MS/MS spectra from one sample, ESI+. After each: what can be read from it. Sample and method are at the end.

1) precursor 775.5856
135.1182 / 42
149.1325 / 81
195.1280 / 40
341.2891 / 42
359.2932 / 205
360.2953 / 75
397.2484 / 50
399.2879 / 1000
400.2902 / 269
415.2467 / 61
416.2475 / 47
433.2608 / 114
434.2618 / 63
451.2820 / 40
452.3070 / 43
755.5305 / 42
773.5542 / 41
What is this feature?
Ion formula C48H80NaO6+; adduct and structure open. Observed at 5.2 min.
Annotated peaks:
- 149.1325 C11H17+
- 433.2608 C25H37O6+

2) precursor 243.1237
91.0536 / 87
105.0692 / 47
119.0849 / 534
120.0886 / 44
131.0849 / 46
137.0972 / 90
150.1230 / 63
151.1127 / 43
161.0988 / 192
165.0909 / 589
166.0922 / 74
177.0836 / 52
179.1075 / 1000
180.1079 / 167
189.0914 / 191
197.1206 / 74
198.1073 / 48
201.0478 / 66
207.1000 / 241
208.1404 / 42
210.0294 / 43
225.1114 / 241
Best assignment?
Likely formula C12H18O5 ([M+H]+, ion C12H19O5+). Observed at 2.5 min.
Annotated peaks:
- 91.0536 C7H7+
- 105.0692 C8H9+
- 119.0849 C9H11+
- 131.0849 C10H11+
- 151.1127 C10H15O+ (C2H4O4 lost)
- 165.0909 C10H13O2+ (C2H6O3 lost)
- 179.1075 C11H15O2+ (CH2O2 + H2O lost)
- 189.0914 C12H13O2+ (3 H2O lost)
- 207.1000 C12H15O3+ (2 H2O lost)
- 225.1114 C12H17O4+ (H2O lost)
Ranked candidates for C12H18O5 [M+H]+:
- O=C(O)CCC12CCCCC1(O)OC(=O)CC2, p=0.10
- O=C(O)CCC1(CCC(=O)O)CCCCC1=O, p=0.09
- O=C(O)CCCCC1C(=O)CCC1CC(=O)O (in silico), p=0.07
- CC1CCC(CC(=O)O)C(CCC(=O)O)C1=O, p=0.05
- 3-[3-(2-carboxyethyl)-2-oxocyclohexyl]propanoic acid, O=C(O)CCC1CCCC(CCC(=O)O)C1=O, p=0.04
- something else, p=0.65

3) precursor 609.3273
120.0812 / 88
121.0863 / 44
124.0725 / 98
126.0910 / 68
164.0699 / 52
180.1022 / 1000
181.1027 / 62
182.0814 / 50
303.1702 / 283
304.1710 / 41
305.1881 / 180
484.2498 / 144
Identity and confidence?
Likely formula C33H44N4O7 ([M+H]+, ion C33H45N4O7+). Class: Tetrapyrroles and derivatives. Observed at 3.0 min.
Annotated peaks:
- 120.0812 C8H10N+
- 121.0863 C5H13O3+
- 126.0910 C7H12NO+
- 164.0699 C9H10NO2+
- 180.1022 C10H14NO2+
- 182.0814 C9H12NO3+
- 303.1702 C17H23N2O3+
- 484.2498 C31H34NO4+
Ranked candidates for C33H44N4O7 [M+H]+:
- CCC1=C(C)C(Cc2[nH]c(Cc3[nH]c(CC4NC(=O)C(C)=C4CCO)c(C)c3CCC(=O)O)c(CCC(=O)O)c2C)NC1=O, p=0.30
- CC=C1C(=O)NC(Cc2[nH]c(Cc3[nH]c(=CC4NC(=O)C(C)C4CC)c(=CO)c3CCC(=O)O)c(CCC(=O)O)c2C)C1C, p=0.05
- something else, p=0.65

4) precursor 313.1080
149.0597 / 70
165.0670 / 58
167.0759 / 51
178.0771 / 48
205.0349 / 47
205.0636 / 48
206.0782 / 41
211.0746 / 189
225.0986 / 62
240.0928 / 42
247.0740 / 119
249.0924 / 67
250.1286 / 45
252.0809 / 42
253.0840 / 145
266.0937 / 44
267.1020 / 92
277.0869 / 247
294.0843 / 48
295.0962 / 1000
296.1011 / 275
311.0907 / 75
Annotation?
Likely formula C18H16O5 ([M+H]+, ion C18H17O5+). Observed at 2.6 min.
Annotated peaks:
- 149.0597 C9H9O2+
- 205.0636 C15H9O+
- 211.0746 C14H11O2+
- 247.0740 C17H11O2+ (CH6O3 lost)
- 249.0924 C17H13O2+ (CH2O2 + H2O lost)
- 253.0840 C16H13O3+ (C2H4O2 lost)
- 267.1020 C17H15O3+ (CH2O2 lost)
- 277.0869 C18H13O3+ (2 H2O lost)
- 295.0962 C18H15O4+ (H2O lost)
Ranked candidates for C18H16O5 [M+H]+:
- 4-(1,8-dihydroxy-9-oxo-10H-anthracen-2-yl)butanoic acid, O=C(O)CCCc1ccc2c(c1O)C(=O)c1c(O)cccc1C2, p=0.06
- Tanshindiol A, Cc1coc2c1C(=O)C(=O)c1c-2ccc2c1CCCC2(O)CO, p=0.05
- something else, p=0.89

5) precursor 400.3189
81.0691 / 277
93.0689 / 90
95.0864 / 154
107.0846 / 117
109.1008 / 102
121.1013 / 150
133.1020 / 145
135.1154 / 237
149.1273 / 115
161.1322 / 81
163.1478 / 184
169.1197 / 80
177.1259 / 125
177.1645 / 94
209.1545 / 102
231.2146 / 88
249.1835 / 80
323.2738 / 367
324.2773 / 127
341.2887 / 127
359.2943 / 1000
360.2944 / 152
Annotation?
Ion formula C26H42NO2+; adduct and structure open. Class: Steroids and steroid derivatives. Observed at 5.2 min.
Annotated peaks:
- 81.0691 C6H9+
- 93.0689 C7H9+
- 95.0864 C7H11+
- 107.0846 C8H11+
- 109.1008 C8H13+
- 121.1013 C9H13+
- 133.1020 C10H13+
- 161.1322 C12H17+
- 163.1478 C12H19+
- 177.1645 C13H21+
- 209.1545 C13H21O2+
- 249.1835 C16H25O2+
- 323.2738 C24H35+ (C2H7NO2 lost)
- 359.2943 C24H39O2+ (C2H3N lost)

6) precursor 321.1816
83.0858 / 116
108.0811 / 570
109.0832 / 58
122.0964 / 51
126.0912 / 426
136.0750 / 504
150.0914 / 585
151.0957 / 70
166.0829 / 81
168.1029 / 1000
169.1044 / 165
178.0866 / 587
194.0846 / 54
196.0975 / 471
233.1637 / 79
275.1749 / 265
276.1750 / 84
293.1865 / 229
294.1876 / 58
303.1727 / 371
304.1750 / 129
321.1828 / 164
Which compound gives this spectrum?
Likely formula C17H24N2O4 ([M+H]+, ion C17H25N2O4+). Observed at 2.8 min.
Annotated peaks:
- 83.0858 C6H11+
- 108.0811 C7H10N+
- 122.0964 C8H12N+
- 126.0912 C7H12NO+
- 136.0750 C8H10NO+
- 150.0914 C9H12NO+
- 168.1029 C9H14NO2+
- 178.0866 C10H12NO2+
- 196.0975 C10H14NO3+
- 233.1637 C14H21N2O+ (C3H4O3 lost)
- 275.1749 C16H23N2O2+ (CH2O2 lost)
- 293.1865 C16H25N2O3+ (CO lost)
- 321.1828 C17H25N2O4+ (precursor)

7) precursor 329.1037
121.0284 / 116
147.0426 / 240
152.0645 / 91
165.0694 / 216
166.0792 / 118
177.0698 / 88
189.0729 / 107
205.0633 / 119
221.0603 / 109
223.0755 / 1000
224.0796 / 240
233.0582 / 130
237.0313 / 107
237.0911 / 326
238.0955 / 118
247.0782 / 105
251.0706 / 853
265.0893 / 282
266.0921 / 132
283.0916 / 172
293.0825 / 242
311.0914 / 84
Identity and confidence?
Likely formula C18H16O6 ([M+H]+, ion C18H17O6+). Observed at 2.7 min.
Annotated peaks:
- 121.0284 C7H5O2+
- 165.0694 C13H9+
- 177.0698 C14H9+
- 205.0633 C15H9O+
- 221.0603 C15H9O2+
- 223.0755 C15H11O2+
- 233.0582 C16H9O2+ (C2H8O4 lost)
- 237.0911 C16H13O2+ (C2H4O4 lost)
- 251.0706 C16H11O3+ (C2H6O3 lost)
- 293.0825 C18H13O4+ (2 H2O lost)
- 311.0914 C18H15O5+ (H2O lost)

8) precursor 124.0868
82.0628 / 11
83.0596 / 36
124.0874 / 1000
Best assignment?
Ion formula C6H10N3+; adduct and structure open. Observed at 9.0 min.
Annotated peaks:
- 83.0596 C4H7N2+ (C2H3N lost)
- 124.0874 C6H10N3+ (precursor)

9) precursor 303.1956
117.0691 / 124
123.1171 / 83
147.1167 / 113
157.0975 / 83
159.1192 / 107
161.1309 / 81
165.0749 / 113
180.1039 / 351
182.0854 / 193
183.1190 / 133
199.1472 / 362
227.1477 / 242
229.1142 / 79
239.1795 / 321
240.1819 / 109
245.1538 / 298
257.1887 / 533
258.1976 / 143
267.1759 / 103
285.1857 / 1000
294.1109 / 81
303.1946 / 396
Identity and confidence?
Ion formula C19H27O3+; adduct and structure open. Observed at 3.0 min.
Annotated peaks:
- 117.0691 C9H9+
- 123.1171 C9H15+
- 147.1167 C11H15+
- 199.1472 C15H19+
- 239.1795 C18H23+ (CH2O2 + H2O lost)
- 245.1538 C16H21O2+ (C3H6O lost)
- 257.1887 C18H25O+ (CH2O2 lost)
- 258.1976 C18H26O+•
- 267.1759 C19H23O+ (2 H2O lost)
- 285.1857 C19H25O2+ (H2O lost)
- 303.1946 C19H27O3+ (precursor)
Ranked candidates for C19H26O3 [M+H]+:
- CC12CCC3C(CCC4=CC(=O)C(O)CC43C)C1CCC2=O, p=0.14
- CC12CCC3C(CC(=O)C45OC4CCCC35C)C1CCC2=O, p=0.06
- something else, p=0.80

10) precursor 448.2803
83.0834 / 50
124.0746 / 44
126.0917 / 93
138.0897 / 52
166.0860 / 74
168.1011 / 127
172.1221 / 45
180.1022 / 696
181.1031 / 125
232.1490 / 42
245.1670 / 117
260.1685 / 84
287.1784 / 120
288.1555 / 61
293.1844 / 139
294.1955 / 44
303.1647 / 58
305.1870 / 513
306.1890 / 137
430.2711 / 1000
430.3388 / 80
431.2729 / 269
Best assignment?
Ion formula C24H38N3O5+; adduct and structure open. Observed at 3.0 min.
Annotated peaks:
- 124.0746 C7H10NO+
- 126.0917 C7H12NO+
- 166.0860 C9H12NO2+
- 168.1011 C9H14NO2+
- 180.1022 C10H14NO2+
- 287.1784 C22H23+
- 288.1555 C12H22N3O5+
- 293.1844 C16H25N2O3+
- 305.1870 C17H25N2O3+
- 430.2711 C24H36N3O4+ (H2O lost)

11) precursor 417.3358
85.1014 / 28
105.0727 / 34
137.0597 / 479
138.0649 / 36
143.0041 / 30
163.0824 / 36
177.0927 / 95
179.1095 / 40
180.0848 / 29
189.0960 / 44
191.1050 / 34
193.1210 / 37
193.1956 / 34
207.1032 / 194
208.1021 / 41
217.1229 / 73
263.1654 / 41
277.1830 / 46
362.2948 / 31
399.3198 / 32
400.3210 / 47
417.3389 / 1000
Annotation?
Ion formula C27H45O3+; adduct and structure open. Observed at 5.5 min.
Annotated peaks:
- 85.1014 C6H13+
- 137.0597 C8H9O2+
- 193.1210 C12H17O2+
- 193.1956 C14H25+
- 217.1229 C14H17O2+
- 263.1654 C16H23O3+
- 417.3389 C27H45O3+ (precursor)
Ranked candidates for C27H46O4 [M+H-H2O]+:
- [16]-Gingerol, CCCCCCCCCCCCCCCC(O)CC(=O)CCc1ccc(O)c(OC)c1, p=0.21
- something else, p=0.79

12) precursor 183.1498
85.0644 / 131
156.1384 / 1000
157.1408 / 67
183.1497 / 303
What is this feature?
Likely formula C10H18N2O ([M+H]+, ion C10H19N2O+). Observed at 2.8 min.
Annotated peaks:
- 85.0644 C5H9O+ (C5H10N2 lost)
- 156.1384 C9H18NO+ (HCN lost)
- 183.1497 C10H19N2O+ (precursor)

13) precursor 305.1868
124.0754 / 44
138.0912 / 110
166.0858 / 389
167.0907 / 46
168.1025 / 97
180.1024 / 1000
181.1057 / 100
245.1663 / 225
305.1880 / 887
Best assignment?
Ion formula C17H25N2O3+; adduct and structure open. Observed at 2.7 min.
Annotated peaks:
- 124.0754 C7H10NO+
- 138.0912 C8H12NO+
- 166.0858 C9H12NO2+
- 168.1025 C9H14NO2+
- 180.1024 C10H14NO2+
- 245.1663 C15H21N2O+ (C2H4O2 lost)
- 305.1880 C17H25N2O3+ (precursor)

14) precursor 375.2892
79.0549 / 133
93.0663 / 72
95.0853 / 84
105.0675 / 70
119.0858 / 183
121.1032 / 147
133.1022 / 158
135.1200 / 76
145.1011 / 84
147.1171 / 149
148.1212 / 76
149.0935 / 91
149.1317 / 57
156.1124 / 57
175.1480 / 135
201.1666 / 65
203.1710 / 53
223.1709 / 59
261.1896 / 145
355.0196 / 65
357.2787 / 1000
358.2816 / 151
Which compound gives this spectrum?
Ion formula C24H39O3+; adduct and structure open. Class: Steroids and steroid derivatives. Observed at 3.8 min.
Annotated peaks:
- 79.0549 C6H7+
- 95.0853 C7H11+
- 119.0858 C9H11+
- 145.1011 C11H13+
- 147.1171 C11H15+
- 149.1317 C11H17+
- 175.1480 C13H19+
- 357.2787 C24H37O2+ (H2O lost)
